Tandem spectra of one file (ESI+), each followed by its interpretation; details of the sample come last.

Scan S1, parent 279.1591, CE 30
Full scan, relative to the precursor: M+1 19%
57.0708:8 C4H9+; 107.9513:1; 118.9430:5; 130.9792:2; 135.9458:22; 136.9536:6; 144.9586:2; 148.9904:2; 149.0238:100 C8H5O3+; 150.0271:7;
153.9564:17; 160.9901:7; 162.9691:2; 167.0345:2; 177.9924:6; 179.0007:12; 191.0706:5 C11H11O3+ (loss of C5H12O); 196.0031:4; 205.0158:4; 209.0813:7 C11H13O4+ (loss of C5H10);
220.0403:2; 221.0475:5
ID: Likely formula C16H22O4 ([M+H]+, ion C16H23O4+). Class: Benzene and substituted derivatives. Estimated probability 1.00. Elutes at 46.9 min.
Candidates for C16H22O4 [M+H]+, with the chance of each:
- 30% Dibutyl phthalate, CCCCOC(=O)c1ccccc1C(=O)OCCCC
- 9% Diisobutyl phthalate, CC(C)COC(=O)c1ccccc1C(=O)OCC(C)C
- 61% not listed

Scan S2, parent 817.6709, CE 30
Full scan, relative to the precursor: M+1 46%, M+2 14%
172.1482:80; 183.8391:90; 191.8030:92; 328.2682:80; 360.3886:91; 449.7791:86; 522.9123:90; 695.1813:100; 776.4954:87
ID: Unknown. Elutes at 46.9 min.

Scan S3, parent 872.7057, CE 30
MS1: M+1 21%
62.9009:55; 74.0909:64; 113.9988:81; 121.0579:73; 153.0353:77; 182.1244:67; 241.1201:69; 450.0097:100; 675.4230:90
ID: No annotation. Elutes at 47.0 min.

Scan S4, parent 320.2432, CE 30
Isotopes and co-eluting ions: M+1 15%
57.0708:2; 59.0501:2; 69.0707:24 C5H9+; 73.0289:2; 97.1024:2; 109.1017:3; 111.1176:100 C8H15+; 112.1208:11; 122.9249:7; 129.1281:22 C8H17O+;
134.9030:2; 149.0238:15; 171.0261:3; 185.2162:3; 199.1698:12 C12H23O2+
ID: Likely formula C16H30O5 ([M+NH4]+, ion C16H34NO5+). Estimated probability 0.95. Elutes at 47.1 min.

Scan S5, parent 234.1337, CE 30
55.0550:2; 57.0705:3; 59.0500:4; 70.0199:2; 71.9526:4; 75.0785:2; 87.1220:2; 88.0223:3; 89.0604:10 C4H9O2+; 101.0604:10 C5H9O2+;
102.0708:2; 111.0446:13 C6H7O2+; 129.0552:5 C6H9O3+; 155.0707:25 C8H11O3+ (loss of C2H9NO2); 173.0813:58 C8H13O4+ (loss of C2H7NO); 174.0854:4; 179.1068:5; 199.0977:7 C10H15O4+ (loss of H2O + NH3); 217.1073:100 C10H17O5+ (loss of NH3); 217.1287:3;
218.1114:8
ID: The ion is C10H20NO5+. Estimated probability 1.00. Elutes at 47.1 min.

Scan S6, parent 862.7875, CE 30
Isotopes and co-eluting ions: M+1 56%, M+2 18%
67.0550:34 C5H7+; 69.0706:58 C5H9+; 71.0864:26 C5H11+; 81.0706:55 C6H9+; 83.0863:42 C6H11+; 85.1019:16 C6H13+; 95.0863:65 C7H11+; 97.1017:37 C7H13+; 109.1020:45 C8H13+; 121.1016:44 C9H13+;
123.1175:34 C9H15+; 135.1180:20 C10H15+; 146.1841:16; 149.1330:15 C11H17+; 165.1661:15; 265.2538:23 C18H33O+; 281.2462:15; 563.5040:100 C36H67O4+; 564.5070:49; 603.5373:44 C39H71O4+;
712.1896:16; 806.4710:16
ID: triacylglycerol; TG 51:2; C54H100O6; [M+NH4]+. Elutes at 47.1 min.

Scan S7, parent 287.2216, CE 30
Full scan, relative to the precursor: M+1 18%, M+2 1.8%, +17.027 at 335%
55.0552:2 C4H7+; 69.0708:54 C5H9+; 70.0741:2; 71.0501:3 C4H7O+ (*C(=O)C(C)C); 83.0864:3; 89.0607:1; 111.1175:100 C8H15+; 112.1209:8; 184.9696:2; 199.1696:2
ID: 2,2,4-Trimethyl-1,3-pentadienol diisobutyrate, C16H30O4, [M+H]+, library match (level 2). SMILES CC(C)C(=O)OCC(C)(C)C(OC(=O)C(C)C)C(C)C. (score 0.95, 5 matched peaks). Elutes at 47.2 min.

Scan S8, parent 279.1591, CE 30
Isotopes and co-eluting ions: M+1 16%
57.0709:8 C4H9+; 107.9512:1; 118.9431:4; 130.9796:1; 135.0333:1; 135.9458:15; 136.9539:4; 144.9585:2; 148.9906:1; 149.0238:100 C8H5O3+;
150.0272:9; 153.9564:10; 160.9901:5; 167.0344:2; 177.9932:4; 179.0006:8; 191.0708:5 C11H11O3+ (loss of C5H12O); 196.0037:3; 205.0159:2; 209.0812:5 C11H13O4+ (loss of C5H10);
220.0396:1; 221.0470:4
ID: Likely formula C16H22O4 ([M+H]+, ion C16H23O4+). Estimated probability 1.00. Elutes at 47.2 min.
Candidates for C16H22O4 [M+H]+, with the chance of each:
- 30% Dibutyl phthalate, CCCCOC(=O)c1ccccc1C(=O)OCCCC
- 9% Diisobutyl phthalate, CC(C)COC(=O)c1ccccc1C(=O)OCC(C)C
- 61% not listed

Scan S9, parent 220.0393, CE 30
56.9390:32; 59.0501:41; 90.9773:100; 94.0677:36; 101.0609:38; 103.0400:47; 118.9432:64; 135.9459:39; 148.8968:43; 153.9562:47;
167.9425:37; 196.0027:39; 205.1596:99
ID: No confident match or formula. Elutes at 47.3 min.

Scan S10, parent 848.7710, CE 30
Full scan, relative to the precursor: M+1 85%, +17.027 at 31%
67.0552:47 C5H7+; 69.0707:42 C5H9+; 71.0863:73 C5H11+; 81.0705:73 C6H9+; 83.0863:78 C6H11+; 95.0862:87 C7H11+; 97.1017:100 C7H13+; 109.1018:62 C8H13+; 110.8955:48; 121.0084:43;
121.1016:93 C9H13+; 308.2138:49 C22H28O+•; 367.0208:48; 547.4772:50; 549.4918:99; 575.5007:63; 577.5165:58; 606.5557:52; 645.3793:52; 746.2966:57;
782.1230:51
ID: Likely formula C53H98O6 ([M+NH4]+, ion C53H102NO6+). Estimated probability 1.00. Elutes at 47.3 min.

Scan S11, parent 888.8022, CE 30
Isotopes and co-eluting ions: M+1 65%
62.0034:24; 67.0549:56 C5H7+; 69.0706:38 C5H9+; 81.0707:59 C6H9+; 95.0859:100 C7H11+; 97.1018:45 C7H13+; 109.1018:49 C8H13+; 121.1014:38 C9H13+; 127.8988:27; 135.1168:31 C10H15+;
265.2532:36 C18H33O+; 326.9109:31; 361.0709:31; 589.5178:68
ID: The ion is C56H106NO6+. Estimated probability 1.00. Elutes at 47.3 min.

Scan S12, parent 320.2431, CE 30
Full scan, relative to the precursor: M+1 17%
69.0708:25 C5H9+; 89.0606:2; 109.1017:4 C8H13+; 111.1175:100 C8H15+; 112.1209:8; 122.9251:7; 129.1282:21 C8H17O+; 134.8646:2; 149.0241:16; 199.1699:11 C12H23O2+;
236.8979:2
ID: Likely formula C16H30O5 ([M+NH4]+, ion C16H34NO5+). Estimated probability 0.96. Elutes at 47.3 min.

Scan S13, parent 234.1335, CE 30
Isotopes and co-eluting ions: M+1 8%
55.0551:3; 57.0709:3; 59.0499:3; 69.0709:2; 71.9526:3; 83.0866:2; 89.0604:7 C4H9O2+; 101.0602:14 C5H9O2+; 109.1016:4; 111.0449:17 C6H7O2+;
129.0554:9 C6H9O3+; 150.0209:5; 151.9393:3; 155.0703:24 C8H11O3+ (loss of C2H9NO2); 173.0812:51 C8H13O4+ (loss of C2H7NO); 174.0848:4; 179.1067:3; 199.0973:8 C10H15O4+ (loss of H2O + NH3); 210.9510:2; 217.1074:100 C10H17O5+ (loss of NH3);
217.1284:4; 218.1111:13
ID: The ion is C10H20NO5+. Estimated probability 1.00. Elutes at 47.3 min.

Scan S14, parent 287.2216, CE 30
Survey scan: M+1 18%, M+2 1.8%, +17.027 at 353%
55.0551:3 C4H7+; 69.0707:54 C5H9+; 70.0740:3; 71.0499:2 C4H7O+ (*C(=O)C(C)C); 83.0864:2; 89.0605:1; 111.1174:100 C8H15+; 112.1207:8; 184.9699:2; 199.1696:2
ID: 2,2,4-Trimethyl-1,3-pentadienol diisobutyrate, C16H30O4, [M+H]+, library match (level 2). SMILES CC(C)C(=O)OCC(C)(C)C(OC(=O)C(C)C)C(C)C. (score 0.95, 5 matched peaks). Elutes at 47.4 min.

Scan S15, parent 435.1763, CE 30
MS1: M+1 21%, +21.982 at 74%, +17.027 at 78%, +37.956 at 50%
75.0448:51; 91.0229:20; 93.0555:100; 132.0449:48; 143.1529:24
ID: Unassigned. Elutes at 47.4 min.

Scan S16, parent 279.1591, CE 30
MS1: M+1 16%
57.0708:7 C4H9+; 118.9432:4; 130.9788:1; 135.9456:16; 136.9534:3; 144.9585:1; 148.9904:2; 149.0237:100 C8H5O3+; 150.0270:8; 153.9563:11;
160.9894:6; 162.9691:2; 163.9770:2; 165.9926:2; 167.0343:2; 177.9924:4; 179.0004:8; 191.0708:5 C11H11O3+ (loss of C5H12O); 196.0034:3; 205.0159:3;
209.0812:7 C11H13O4+ (loss of C5H10); 221.0471:5
ID: Likely formula C16H22O4 ([M+H]+, ion C16H23O4+). Class: Benzene and substituted derivatives. Estimated probability 1.00. Elutes at 47.5 min.
Candidates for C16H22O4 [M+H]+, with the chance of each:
- 30% Dibutyl phthalate, CCCCOC(=O)c1ccccc1C(=O)OCCCC
- 9% Diisobutyl phthalate, CC(C)COC(=O)c1ccccc1C(=O)OCC(C)C
- 61% not listed

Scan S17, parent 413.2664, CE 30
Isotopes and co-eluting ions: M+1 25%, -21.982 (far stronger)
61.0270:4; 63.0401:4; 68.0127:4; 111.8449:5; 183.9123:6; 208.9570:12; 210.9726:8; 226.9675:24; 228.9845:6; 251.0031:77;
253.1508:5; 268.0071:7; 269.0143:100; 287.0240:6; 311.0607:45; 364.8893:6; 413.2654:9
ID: Unassigned. Elutes at 47.5 min.

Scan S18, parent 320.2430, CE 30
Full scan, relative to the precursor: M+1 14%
59.0501:6 C3H7O+; 69.0708:27 C5H9+; 71.0500:3; 71.0864:3; 83.0453:3; 109.1013:3; 111.1175:100 C8H15+; 112.1208:10; 112.8961:3; 122.9252:3;
129.1278:22 C8H17O+; 149.0237:20; 199.1699:12 C12H23O2+
ID: Likely formula C16H30O5 ([M+NH4]+, ion C16H34NO5+). Estimated probability 0.96. Elutes at 47.6 min.

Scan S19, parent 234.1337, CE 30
57.0707:5 C4H9+; 83.0861:3; 84.0531:2; 88.0223:3; 89.0604:4 C4H9O2+; 99.1286:2; 101.0603:14 C5H9O2+; 101.0964:3; 109.1017:4; 111.0447:17 C6H7O2+;
111.1176:2; 129.0550:11 C6H9O3+; 151.9401:3; 155.0707:30 C8H11O3+ (loss of C2H9NO2); 173.0813:60 C8H13O4+ (loss of C2H7NO); 173.1184:3; 174.0851:4; 175.1125:3; 179.1071:3; 199.0974:7 C10H15O4+ (loss of H2O + NH3);
217.1073:100 C10H17O5+ (loss of NH3); 218.1109:14
ID: The ion is C10H20NO5+. Estimated probability 1.00. Elutes at 47.7 min.

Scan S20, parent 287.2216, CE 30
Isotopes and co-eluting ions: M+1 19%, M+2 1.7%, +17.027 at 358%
55.0552:3 C4H7+; 69.0707:56 C5H9+; 70.0741:3; 71.0500:3 C4H7O+ (*C(=O)C(C)C); 83.0864:2; 89.0607:1; 111.1175:100 C8H15+; 112.1207:8; 184.9702:2; 199.1694:2
ID: Putatively 2,2,4-Trimethyl-1,3-pentadienol diisobutyrate (C16H30O4, [M+H]+): CC(C)C(=O)OCC(C)(C)C(OC(=O)C(C)C)C(C)C. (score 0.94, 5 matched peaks). Elutes at 47.7 min.

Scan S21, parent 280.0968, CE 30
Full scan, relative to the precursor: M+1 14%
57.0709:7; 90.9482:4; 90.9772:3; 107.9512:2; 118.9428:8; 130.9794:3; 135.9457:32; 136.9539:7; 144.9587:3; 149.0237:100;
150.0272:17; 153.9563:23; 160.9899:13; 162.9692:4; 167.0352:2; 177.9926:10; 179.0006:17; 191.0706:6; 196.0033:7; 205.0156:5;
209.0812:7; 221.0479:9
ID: Not annotated. Elutes at 47.7 min.

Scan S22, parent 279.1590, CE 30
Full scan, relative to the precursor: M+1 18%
57.0709:7 C4H9+; 90.9481:1; 118.9430:5; 130.9794:1; 135.9458:17; 136.9535:4; 144.9586:1; 149.0238:100 C8H5O3+; 150.0271:9; 153.9565:12;
160.9902:6; 162.9695:2; 165.9928:1; 167.0345:2; 177.9929:5; 179.0005:10; 191.0705:6 C11H11O3+ (loss of C5H12O); 196.0037:3; 205.0166:3; 209.0813:8 C11H13O4+ (loss of C5H10);
220.0404:2; 221.0472:5
ID: Likely formula C16H22O4 ([M+H]+, ion C16H23O4+). Class: Benzene and substituted derivatives. Estimated probability 1.00. Elutes at 47.8 min.
Candidates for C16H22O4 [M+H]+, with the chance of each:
- 30% Dibutyl phthalate, CCCCOC(=O)c1ccccc1C(=O)OCCCC
- 9% Diisobutyl phthalate, CC(C)COC(=O)c1ccccc1C(=O)OCC(C)C
- 61% not listed

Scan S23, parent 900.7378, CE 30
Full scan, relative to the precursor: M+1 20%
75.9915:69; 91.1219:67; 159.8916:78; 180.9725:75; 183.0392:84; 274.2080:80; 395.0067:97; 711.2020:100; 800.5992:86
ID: Unassigned. Elutes at 47.8 min.

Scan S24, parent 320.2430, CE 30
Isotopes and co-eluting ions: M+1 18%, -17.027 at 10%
55.0550:2; 69.0708:25 C5H9+; 71.0864:2; 73.0289:2; 109.1019:3; 111.1176:100 C8H15+; 112.1209:9; 117.1185:2; 122.9250:3; 129.1280:24 C8H17O+;
130.1304:3; 149.0238:11; 199.1703:10 C12H23O2+; 236.9499:3; 295.7997:2
ID: Likely formula C16H30O5 ([M+NH4]+, ion C16H34NO5+). Estimated probability 0.96. Elutes at 47.9 min.

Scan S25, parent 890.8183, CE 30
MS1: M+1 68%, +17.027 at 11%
69.0705:20 C5H9+; 81.0706:30 C6H9+; 83.0865:25 C6H11+; 95.0862:52 C7H11+; 97.1020:28 C7H13+; 109.1019:28 C8H13+; 121.1013:22 C9H13+; 123.1170:18 C9H15+; 135.1170:25 C10H15+; 137.1327:19 C10H17+;
197.9182:17; 265.2544:25 C18H33O+; 422.2969:20; 591.5349:100 C38H71O4+; 592.5357:29; 603.5327:45
ID: Likely formula C56H104O6 ([M+NH4]+, ion C56H108NO6+). Estimated probability 0.95. Elutes at 48.0 min.

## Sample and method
Species named by the depositors: Reticulitermes speratus
Acquired on: Q Exactive
Sample: tissue: Worker midgut content; organism: Reticulitermes speratus; isolate: WMC_MT552
Accession: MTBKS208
